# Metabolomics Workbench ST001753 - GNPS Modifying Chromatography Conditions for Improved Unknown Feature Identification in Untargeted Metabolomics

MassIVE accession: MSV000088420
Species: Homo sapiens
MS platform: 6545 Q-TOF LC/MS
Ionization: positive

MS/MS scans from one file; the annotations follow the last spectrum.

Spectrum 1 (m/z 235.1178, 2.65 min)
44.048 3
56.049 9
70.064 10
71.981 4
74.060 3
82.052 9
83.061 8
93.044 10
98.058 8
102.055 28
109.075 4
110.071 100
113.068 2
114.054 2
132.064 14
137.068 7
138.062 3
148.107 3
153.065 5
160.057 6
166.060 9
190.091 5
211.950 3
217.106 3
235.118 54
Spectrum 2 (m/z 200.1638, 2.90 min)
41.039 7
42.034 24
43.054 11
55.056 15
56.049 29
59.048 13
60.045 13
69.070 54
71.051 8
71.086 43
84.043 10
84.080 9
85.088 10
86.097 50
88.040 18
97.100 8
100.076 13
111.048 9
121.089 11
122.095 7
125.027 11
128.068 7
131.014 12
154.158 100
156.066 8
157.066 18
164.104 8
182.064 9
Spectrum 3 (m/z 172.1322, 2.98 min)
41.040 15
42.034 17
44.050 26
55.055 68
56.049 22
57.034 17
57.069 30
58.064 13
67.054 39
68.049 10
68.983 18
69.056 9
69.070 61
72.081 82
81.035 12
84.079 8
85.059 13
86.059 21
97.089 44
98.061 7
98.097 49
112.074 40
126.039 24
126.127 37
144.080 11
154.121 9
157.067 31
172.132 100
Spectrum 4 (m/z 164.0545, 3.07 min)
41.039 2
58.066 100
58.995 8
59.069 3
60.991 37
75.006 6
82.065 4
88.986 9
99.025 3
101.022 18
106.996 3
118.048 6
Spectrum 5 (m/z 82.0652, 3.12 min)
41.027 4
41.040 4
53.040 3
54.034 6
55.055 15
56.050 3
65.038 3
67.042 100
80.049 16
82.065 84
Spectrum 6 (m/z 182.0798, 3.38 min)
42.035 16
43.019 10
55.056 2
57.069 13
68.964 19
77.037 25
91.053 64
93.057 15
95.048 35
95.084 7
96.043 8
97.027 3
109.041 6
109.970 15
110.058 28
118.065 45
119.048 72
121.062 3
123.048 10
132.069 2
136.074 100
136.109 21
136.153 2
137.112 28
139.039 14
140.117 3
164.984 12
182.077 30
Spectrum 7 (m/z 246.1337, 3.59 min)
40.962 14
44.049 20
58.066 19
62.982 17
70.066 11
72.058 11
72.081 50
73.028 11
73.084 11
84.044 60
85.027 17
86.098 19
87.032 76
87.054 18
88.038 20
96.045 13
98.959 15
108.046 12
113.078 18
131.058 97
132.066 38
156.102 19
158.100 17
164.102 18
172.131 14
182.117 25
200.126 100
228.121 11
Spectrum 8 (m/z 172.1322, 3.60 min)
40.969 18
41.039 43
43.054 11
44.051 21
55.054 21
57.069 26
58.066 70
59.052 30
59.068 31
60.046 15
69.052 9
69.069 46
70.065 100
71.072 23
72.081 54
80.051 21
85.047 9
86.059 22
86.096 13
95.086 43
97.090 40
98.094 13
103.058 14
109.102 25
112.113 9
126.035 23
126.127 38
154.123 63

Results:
1 (235.1178): Ion formula C11H15N4O2+; adduct and structure open. (p = 1.00).
Assigned peaks: 56.049: C3H6N+ loss of C8H9N3O2 | 70.064: C4H8N+ loss of C7H7N3O2 | 83.061: C4H7N2+ loss of C7H8N2O2 | 93.044: C5H5N2+ loss of C6H10N2O2 | 102.055: C4H8NO2+ loss of C7H7N3 | 109.075: C6H9N2+ loss of C5H6N2O2 | 110.071: C5H8N3+ loss of C6H7NO2 | 153.065: C7H9N2O2+ loss of C4H6N2 | 166.060: C7H8N3O2+ loss of C4H7N | 235.118: precursor
2 (200.1638): Likely formula C11H21NO2 ([M+H]+, ion C11H22NO2+).
Assigned peaks: 41.039: C3H5+ loss of C8H17NO2 | 42.034: C2H4N+ loss of C9H18O2 | 43.054: C3H7+ loss of C8H15NO2 | 56.049: C3H6N+ loss of C8H16O2 | 59.048: C3H7O+ loss of C8H15NO | 60.045: C2H6NO+ loss of C9H16O | 69.070: C5H9+ loss of C6H13NO2 | 71.086: C5H11+ loss of C6H11NO2 | 84.080: C5H10N+ loss of C6H12O2 | 86.097: C5H12N+ loss of C6H10O2 | 88.040: C3H6NO2+ loss of C8H16 | 100.076: C5H10NO+ loss of C6H12O | 122.095: C8H12N+ loss of C3H10O2 | 154.158: C10H20N+ loss of CH2O2
3 (172.1322): Likely formula C9H17NO2 ([M+H]+, ion C9H18NO2+). (p = 0.92).
Assigned peaks: 42.034: C2H4N+ loss of C7H14O2 | 44.050: C2H6N+ loss of C7H12O2 | 55.055: C4H7+ loss of C5H11NO2 | 56.049: C3H6N+ loss of C6H12O2 | 57.034: C3H5O+ loss of C6H13NO | 57.069: C4H9+ loss of C5H9NO2 | 58.064: C3H8N+ loss of C6H10O2 | 67.054: C5H7+ loss of C4H11NO2 | 68.049: C4H6N+ loss of C5H12O2 | 69.070: C5H9+ loss of C4H9NO2 | 72.081: C4H10N+ loss of C5H8O2 | 81.035: C5H5O+ loss of C4H13NO | 86.059: C4H8NO+ loss of C5H10O | 98.061: C5H8NO+ loss of C4H10O | 98.097: C6H12N+ loss of C3H6O2 | 112.074: C6H10NO+ loss of C3H8O | 126.127: C8H16N+ loss of CH2O2 | 154.121: C9H16NO+ loss of H2O | 172.132: precursor
4 (164.0545): Level 4: C5H10NO5+.
Assigned peaks: 58.066: C3H8N+ loss of C2H2O5 | 60.991: CHO3+ loss of C4H9NO2 | 75.006: C2H3O3+ loss of C3H7NO2 | 88.986: C2HO4+ loss of C3H9NO | 101.022: C4H5O3+ loss of CH5NO2
5 (82.0652): Ion formula C5H8N+; adduct and structure open.
Assigned peaks: 54.034: C3H4N+ loss of C2H4 | 55.055: C4H7+ loss of HCN | 82.065: precursor
6 (182.0798): Likely formula C9H11NO3 ([M+H]+, ion C9H12NO3+). (p = 1.00).
Assigned peaks: 42.035: C2H4N+ loss of C7H8O3 | 43.019: C2H3O+ loss of C7H9NO2 | 57.069: C4H9+ loss of C5H3NO3 | 77.037: C6H5+ loss of C3H7NO3 | 91.053: C7H7+ loss of C2H5NO3 | 95.048: C6H7O+ loss of C3H5NO2 | 95.084: C7H11+ loss of C2HNO3 | 118.065: C8H8N+ loss of CH2O2 + H2O | 119.048: C8H7O+ loss of CH5NO2 | 136.074: C8H10NO+ loss of CH2O2 | 139.039: C7H7O3+ loss of C2H5N
Possible structures for C9H11NO3 [M+H]+ (probability): 0.16 Tyrosine, NC(Cc1ccc(O)cc1)C(=O)O | 0.08 3-Hydroxyphenylalanine, NC(Cc1cccc(O)c1)C(=O)O | 0.05 o-Tyrosine, NC(Cc1ccccc1O)C(=O)O | 0.71 something else
7 (246.1337): Likely formula C11H19NO5 ([M+H]+, ion C11H20NO5+). (p = 0.92).
Assigned peaks: 44.049: C2H6N+ | 70.066: C4H8N+ loss of C7H12O5 | 72.081: C4H10N+ loss of C7H10O5 | 73.028: C3H5O2+ loss of C8H15NO3 | 84.044: C4H6NO+ loss of C7H14O4 | 85.027: C4H5O2+ loss of C7H15NO3 | 88.038: C3H6NO2+ loss of C8H14O3 | 96.045: C5H6NO+ loss of C6H14O4 | 132.066: C5H10NO3+ loss of C6H10O2 | 156.102: C8H14NO2+ loss of C3H6O3 | 182.117: C10H16NO2+ loss of CH2O2 + H2O | 200.126: C10H18NO3+ loss of CH2O2 | 228.121: C11H18NO4+ loss of H2O
Possible structures for C11H19NO5 [M+H]+ (probability): 0.30 CC(C)CC(C(=O)O)N1CC(O)CC1C(=O)O | 0.07 CCC(C)C(C(=O)O)N1CC(O)CC1C(=O)O (in silico) | 0.63 something else
8 (172.1322): Likely formula C9H17NO2 ([M+H]+, ion C9H18NO2+).
Assigned peaks: 41.039: C3H5+ loss of C6H13NO2 | 43.054: C3H7+ loss of C6H11NO2 | 44.051: C2H6N+ loss of C7H12O2 | 55.054: C4H7+ loss of C5H11NO2 | 57.069: C4H9+ loss of C5H9NO2 | 58.066: C3H8N+ loss of C6H10O2 | 69.069: C5H9+ loss of C4H9NO2 | 70.065: C4H8N+ loss of C5H10O2 | 72.081: C4H10N+ loss of C5H8O2 | 86.059: C4H8NO+ loss of C5H10O | 86.096: C5H12N+ loss of C4H6O2 | 95.086: C7H11+ loss of C2H7NO2 | 109.102: C8H13+ loss of CH5NO2 | 112.113: C7H14N+ loss of C2H4O2 | 126.127: C8H16N+ loss of CH2O2 | 154.123: C9H16NO+ loss of H2O
